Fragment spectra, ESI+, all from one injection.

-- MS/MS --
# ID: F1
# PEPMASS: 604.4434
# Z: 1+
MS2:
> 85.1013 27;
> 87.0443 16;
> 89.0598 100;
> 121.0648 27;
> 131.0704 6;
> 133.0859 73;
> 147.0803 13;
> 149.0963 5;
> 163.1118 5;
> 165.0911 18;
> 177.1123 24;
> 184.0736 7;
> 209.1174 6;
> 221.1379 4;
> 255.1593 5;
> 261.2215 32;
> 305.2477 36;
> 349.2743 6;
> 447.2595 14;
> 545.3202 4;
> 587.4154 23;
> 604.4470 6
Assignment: Level 3: related to the [M+NH4]+ ion of Nonoxynol-9, CCCCCCCCCc1ccc(OCCOCCOCCOCCOCCOCCOCCOCCOCCO)cc1, with -CH2O (-30.0106 Da). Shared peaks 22, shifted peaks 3. Ion C32H62NO9+, neutral C32H58O9. The link is tentative. Retention 5.7 min.
Assigned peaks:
- 85.1013: C6H13+
- 87.0443: C4H7O2+
- 121.0648: C8H9O+
- 131.0704: C6H11O3+
- 147.0803: C10H11O+
- 149.0963: C10H13O+
- 163.1118: C11H15O+
- 165.0911: C10H13O2+
- 209.1174: C12H17O3+
- 261.2215: C18H29O+
- 305.2477: C20H33O2+
- 587.4154: C32H59O9+ (loss of NH3)
- 604.4470: C32H62NO9+ precursor

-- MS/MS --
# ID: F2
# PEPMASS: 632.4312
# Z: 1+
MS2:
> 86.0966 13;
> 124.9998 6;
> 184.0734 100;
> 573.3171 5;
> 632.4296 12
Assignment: Ion formula C33H63NO8P+; adduct and structure open. Another ion of the same compound would help confirm this. Retention 5.8 min.
Assigned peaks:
- 86.0966: C5H12N+
- 124.9998: C2H6O4P+
- 632.4296: C33H63NO8P+ precursor

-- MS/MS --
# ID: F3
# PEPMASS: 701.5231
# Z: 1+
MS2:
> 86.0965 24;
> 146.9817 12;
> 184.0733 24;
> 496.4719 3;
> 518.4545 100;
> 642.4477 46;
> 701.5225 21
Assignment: Lipid SM 31:0;O3 (C36H75N2O7P, [M+Na]+); chains and positions are not fixed. Retention 6.2 min.
Assigned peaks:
- 86.0965: C5H12N+
- 146.9817: C2H5NaO4P+
- 642.4477: C33H66NNaO7P+ (loss of C3H9N)
- 701.5225: C36H75N2NaO7P+ precursor

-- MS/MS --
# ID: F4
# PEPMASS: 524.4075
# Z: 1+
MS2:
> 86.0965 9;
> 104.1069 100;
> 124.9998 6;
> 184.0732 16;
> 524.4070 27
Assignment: Ion formula C27H59NO6P+; adduct and structure open. Retention 6.2 min.
Assigned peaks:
- 86.0965: C5H12N+
- 104.1069: C5H14NO+
- 124.9998: C2H6O4P+
- 524.4070: C27H59NO6P+ precursor

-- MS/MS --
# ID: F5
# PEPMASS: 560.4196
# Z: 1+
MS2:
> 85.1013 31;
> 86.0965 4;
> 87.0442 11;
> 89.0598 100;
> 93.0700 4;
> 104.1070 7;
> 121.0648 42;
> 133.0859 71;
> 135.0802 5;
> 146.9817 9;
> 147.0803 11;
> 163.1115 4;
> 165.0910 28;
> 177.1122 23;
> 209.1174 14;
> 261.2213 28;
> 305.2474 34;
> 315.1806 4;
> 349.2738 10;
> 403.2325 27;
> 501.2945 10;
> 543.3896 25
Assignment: Ion C30H58NO8+, likely [M+NH4]+ of C30H54O8; structure open. Retention 5.8 min.
Assigned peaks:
- 85.1013: C6H13+
- 87.0442: C4H7O2+
- 93.0700: C7H9+
- 121.0648: C8H9O+
- 135.0802: C9H11O+
- 147.0803: C10H11O+
- 165.0910: C10H13O2+
- 209.1174: C12H17O3+
- 261.2213: C18H29O+
- 305.2474: C20H33O2+
- 315.1806: C16H27O6+
- 403.2325: C20H35O8+
- 543.3896: C30H55O8+ (loss of NH3)

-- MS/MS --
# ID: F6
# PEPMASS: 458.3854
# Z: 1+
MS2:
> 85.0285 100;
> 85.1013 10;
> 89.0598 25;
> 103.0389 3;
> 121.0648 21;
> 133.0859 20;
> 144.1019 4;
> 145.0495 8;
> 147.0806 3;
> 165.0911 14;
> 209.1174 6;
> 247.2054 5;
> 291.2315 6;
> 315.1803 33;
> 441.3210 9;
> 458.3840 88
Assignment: [M+H]+ of CAR 19:0;O, C26H51NO5 (rule-based lipid annotation). Only the carbons, unsaturation and extra oxygens of the chain are known. Retention 5.5 min.
Assigned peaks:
- 85.0285: C4H5O2+
- 85.1013: C6H13+
- 121.0648: C8H9O+
- 145.0495: C6H9O4+
- 165.0911: C10H13O2+
- 209.1174: C12H17O3+
- 247.2054: C17H27O+
- 458.3840: C26H52NO5+ precursor

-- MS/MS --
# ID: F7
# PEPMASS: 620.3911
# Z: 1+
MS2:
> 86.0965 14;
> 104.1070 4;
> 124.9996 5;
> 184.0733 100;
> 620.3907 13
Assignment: Ion formula C31H59NO9P+; adduct and structure open. Retention 5.4 min.
Assigned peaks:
- 86.0965: C5H12N+
- 124.9996: C2H6O4P+
- 620.3907: C31H59NO9P+ precursor

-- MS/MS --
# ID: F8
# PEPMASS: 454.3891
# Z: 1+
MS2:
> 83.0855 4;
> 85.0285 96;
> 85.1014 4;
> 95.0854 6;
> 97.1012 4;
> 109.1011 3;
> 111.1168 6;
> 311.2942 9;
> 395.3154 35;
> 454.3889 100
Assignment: Level 3: CAR 20:1 | C27H51NO4 | [M+H]+. The chain is known only by its carbons and double bonds. Retention 6.1 min.
Assigned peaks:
- 83.0855: C6H11+
- 85.0285: C4H5O2+
- 85.1014: C6H13+
- 95.0854: C7H11+
- 97.1012: C7H13+
- 111.1168: C8H15+
- 311.2942: C20H39O2+
- 395.3154: C24H43O4+ (loss of C3H9N)
- 454.3889: C27H52NO4+ precursor

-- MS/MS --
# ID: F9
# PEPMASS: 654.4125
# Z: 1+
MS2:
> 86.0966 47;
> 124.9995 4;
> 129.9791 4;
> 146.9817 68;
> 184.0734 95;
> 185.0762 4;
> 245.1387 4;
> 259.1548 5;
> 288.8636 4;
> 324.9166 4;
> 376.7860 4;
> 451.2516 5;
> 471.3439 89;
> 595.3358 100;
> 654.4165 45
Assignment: Ion formula C33H62NNaO8P+; adduct and structure open. Retention 5.8 min.
Assigned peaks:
- 86.0966: C5H12N+
- 146.9817: C2H5NaO4P+
- 259.1548: C13H23O5+
- 595.3358: C30H53NaO8P+ (loss of C3H9N)
- 654.4165: C33H62NNaO8P+ precursor

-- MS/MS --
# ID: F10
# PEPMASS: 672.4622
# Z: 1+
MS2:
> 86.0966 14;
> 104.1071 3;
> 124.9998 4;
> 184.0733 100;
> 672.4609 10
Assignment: Level 3: PC 28:3 | C36H66NO8P | [M+H]+. Sum composition; the individual chains are not resolved. Retention 6.2 min.
Assigned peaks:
- 86.0966: C5H12N+
- 124.9998: C2H6O4P+
- 672.4609: C36H67NO8P+ precursor

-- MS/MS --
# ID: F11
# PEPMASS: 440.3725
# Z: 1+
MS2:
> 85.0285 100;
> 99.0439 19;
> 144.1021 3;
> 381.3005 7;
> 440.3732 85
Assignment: [M+H]+ of CAR 19:1, C26H49NO4 (rule-based lipid annotation). Double-bond position and branching are not determined. Retention 6.1 min.
Assigned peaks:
- 85.0285: C4H5O2+
- 99.0439: C5H7O2+
- 381.3005: C23H41O4+ (loss of C3H9N)
- 440.3732: C26H50NO4+ precursor

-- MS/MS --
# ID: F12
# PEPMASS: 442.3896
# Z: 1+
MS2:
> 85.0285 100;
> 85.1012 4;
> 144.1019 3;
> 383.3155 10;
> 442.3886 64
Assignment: [M+H]+ of CAR 19:0, C26H51NO4 (rule-based lipid annotation). Retention 6.3 min.
Assigned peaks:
- 85.0285: C4H5O2+
- 383.3155: C23H43O4+ (loss of C3H9N)
- 442.3886: C26H52NO4+ precursor

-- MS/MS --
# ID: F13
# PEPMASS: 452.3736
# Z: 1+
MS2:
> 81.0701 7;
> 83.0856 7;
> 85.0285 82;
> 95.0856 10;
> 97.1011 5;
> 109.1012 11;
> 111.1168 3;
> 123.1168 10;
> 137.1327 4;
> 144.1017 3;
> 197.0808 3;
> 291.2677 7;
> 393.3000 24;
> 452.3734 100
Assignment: CAR 20:2, C27H49NO4, [M+H]+; acylcarnitine by its class-specific fragments. The chain is known only by its carbons and double bonds. Retention 5.6 min.
Assigned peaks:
- 81.0701: C6H9+
- 83.0856: C6H11+
- 85.0285: C4H5O2+
- 95.0856: C7H11+
- 97.1011: C7H13+
- 109.1012: C8H13+
- 123.1168: C9H15+
- 137.1327: C10H17+
- 291.2677: C20H35O+
- 393.3000: C24H41O4+ (loss of C3H9N)
- 452.3734: C27H50NO4+ precursor

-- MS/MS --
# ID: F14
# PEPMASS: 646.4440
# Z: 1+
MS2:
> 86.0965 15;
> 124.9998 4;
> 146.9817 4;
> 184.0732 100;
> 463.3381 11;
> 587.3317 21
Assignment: Ion C34H65NO8P+, likely [M+H]+ of C34H64NO8P; structure open. Class: Glycerophospholipids. Retention 6.0 min.
Assigned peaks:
- 86.0965: C5H12N+
- 124.9998: C2H6O4P+

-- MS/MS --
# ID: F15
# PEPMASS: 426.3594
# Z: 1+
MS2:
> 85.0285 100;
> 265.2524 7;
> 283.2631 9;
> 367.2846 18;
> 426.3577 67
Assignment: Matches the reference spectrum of CAR 18:1: C25H47NO4, ion [M+H]+. Retention 5.9 min.
Assigned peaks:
- 85.0285: C4H5O2+
- 265.2524: C18H33O+
- 367.2846: C22H39O4+ (loss of C3H9N)
- 426.3577: C25H48NO4+ precursor

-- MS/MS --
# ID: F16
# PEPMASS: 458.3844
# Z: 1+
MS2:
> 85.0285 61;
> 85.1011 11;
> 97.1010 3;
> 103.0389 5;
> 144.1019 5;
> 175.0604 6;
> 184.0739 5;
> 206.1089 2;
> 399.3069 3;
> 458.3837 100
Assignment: Lipid: CAR 19:0;O (C26H51NO5, [M+H]+). Only the carbons, unsaturation and extra oxygens of the chain are known. Retention 6.0 min.
Assigned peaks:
- 85.0285: C4H5O2+
- 85.1011: C6H13+
- 97.1010: C7H13+
- 103.0389: C4H7O3+
- 144.1019: C7H14NO2+
- 175.0604: C7H11O5+
- 458.3837: C26H52NO5+ precursor

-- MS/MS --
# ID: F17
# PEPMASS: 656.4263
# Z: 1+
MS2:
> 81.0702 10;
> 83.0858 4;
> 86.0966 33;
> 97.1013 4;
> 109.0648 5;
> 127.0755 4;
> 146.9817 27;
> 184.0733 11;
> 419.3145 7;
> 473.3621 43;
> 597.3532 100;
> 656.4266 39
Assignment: Lipid PC 25:1 (C33H64NO8P, [M+Na]+); chains and positions are not fixed. Retention 5.7 min.
Assigned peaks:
- 81.0702: C6H9+
- 86.0966: C5H12N+
- 97.1013: C7H13+
- 109.0648: C7H9O+
- 127.0755: C7H11O2+
- 146.9817: C2H5NaO4P+
- 597.3532: C30H55NaO8P+ (loss of C3H9N)
- 656.4266: C33H64NNaO8P+ precursor

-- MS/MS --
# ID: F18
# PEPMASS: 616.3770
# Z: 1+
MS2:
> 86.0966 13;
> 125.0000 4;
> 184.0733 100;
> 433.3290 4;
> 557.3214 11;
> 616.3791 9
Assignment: Unknown. Retention 5.7 min.

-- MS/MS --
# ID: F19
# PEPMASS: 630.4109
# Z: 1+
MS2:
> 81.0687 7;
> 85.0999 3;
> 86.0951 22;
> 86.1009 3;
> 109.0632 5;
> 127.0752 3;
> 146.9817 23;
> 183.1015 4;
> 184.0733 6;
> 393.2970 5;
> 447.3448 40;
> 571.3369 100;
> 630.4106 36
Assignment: Ion C31H62NNaO8P+, likely [M+Na]+ of C31H62NO8P; structure open. Class: Glycerophospholipids. Retention 5.6 min.
Assigned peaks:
- 109.0632: C5H10NaO+
- 146.9817: C2H5NaO4P+
- 571.3369: C28H53NaO8P+ (loss of C3H9N)
- 630.4106: C31H62NNaO8P+ precursor

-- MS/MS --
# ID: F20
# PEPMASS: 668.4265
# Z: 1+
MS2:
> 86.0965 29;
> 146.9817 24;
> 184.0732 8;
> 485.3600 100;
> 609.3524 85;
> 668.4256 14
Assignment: Ion C34H64NNaO8P+, likely [M+Na]+ of C34H64NO8P; structure open. Class: Glycerophospholipids. Retention 6.1 min.
Assigned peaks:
- 86.0965: C5H12N+
- 146.9817: C2H5NaO4P+
- 609.3524: C31H55NaO8P+ (loss of C3H9N)
- 668.4256: C34H64NNaO8P+ precursor

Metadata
Organism or sample type: Tunicata
Instrument: 6545 Q-TOF LC/MS
Preparation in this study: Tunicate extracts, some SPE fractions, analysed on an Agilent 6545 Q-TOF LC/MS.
Run details: material: tunicate; method: Agilent 6545 Q-TOF LC/MS
Data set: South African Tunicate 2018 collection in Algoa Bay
